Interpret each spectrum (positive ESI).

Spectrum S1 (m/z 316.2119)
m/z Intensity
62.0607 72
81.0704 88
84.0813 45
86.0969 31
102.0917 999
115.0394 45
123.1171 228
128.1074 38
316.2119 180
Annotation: Likely formula C16H29NO5 ([M+H]+, ion C16H30NO5+). Likely class: Fatty Acyls. tR 2.7 min.
Possible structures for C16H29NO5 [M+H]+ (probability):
- COC(=O)CCC(=O)OCCN1C(C)(C)CC(O)CC1(C)C 0.11
- CC1(C)CC(OC(=O)CCCC(=O)O)CC(C)(C)N1CCO (in silico) 0.03
- COC(=O)CCC(=O)OC1CC(C)(C)N(CCO)C(C)(C)C1 (in silico) 0.03
- something else 0.83
Peak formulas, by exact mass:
- 316.2119 precursor
- 123.1171 C9H15+
- 115.0394 C5H7O3+
- 102.0917 C5H12NO+
- 84.0813 C5H10N+
- 81.0704 C6H9+
- 62.0607 C2H8NO+

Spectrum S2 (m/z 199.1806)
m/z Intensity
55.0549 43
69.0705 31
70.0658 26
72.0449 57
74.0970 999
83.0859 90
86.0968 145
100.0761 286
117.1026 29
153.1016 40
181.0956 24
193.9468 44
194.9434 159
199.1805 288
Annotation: Likely formula C11H22N2O ([M+H]+, ion C11H23N2O+). Likely class: Organic carbonic acids and derivatives. tR 2.7 min.
Possible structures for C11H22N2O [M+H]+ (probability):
- 3-cyclohexyl-1,1-diethylurea, CCN(CC)C(=O)NC1CCCCC1 0.20
- something else 0.80
Peak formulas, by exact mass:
- 199.1805 precursor
- 100.0761 C5H10NO+ (loss of C6H13N)
- 86.0968 C5H12N+
- 83.0859 C6H11+
- 74.0970 C4H12N+
- 72.0449 C3H6NO+
- 55.0549 C4H7+

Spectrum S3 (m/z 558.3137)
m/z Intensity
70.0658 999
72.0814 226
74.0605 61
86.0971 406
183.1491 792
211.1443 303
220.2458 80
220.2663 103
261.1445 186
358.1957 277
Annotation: Likely formula C25H43N5O9 ([M+H]+, ion C25H44N5O9+). Likely class: Polypeptides. tR 2.7 min.
Peak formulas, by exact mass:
- 261.1445 C11H21N2O5+
- 211.1443 C11H19N2O2+
- 183.1491 C10H19N2O+
- 86.0971 C5H12N+
- 74.0605 C3H8NO+
- 72.0814 C4H10N+
- 70.0658 C4H8N+

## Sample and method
Source: Leptolyngbya boryana PCC 6306
Mass spectrometer: Q Exactive HF
Sample metadata: extract: solid phase extraction; material: culture supernatant; setting: shaking flask culture
Title: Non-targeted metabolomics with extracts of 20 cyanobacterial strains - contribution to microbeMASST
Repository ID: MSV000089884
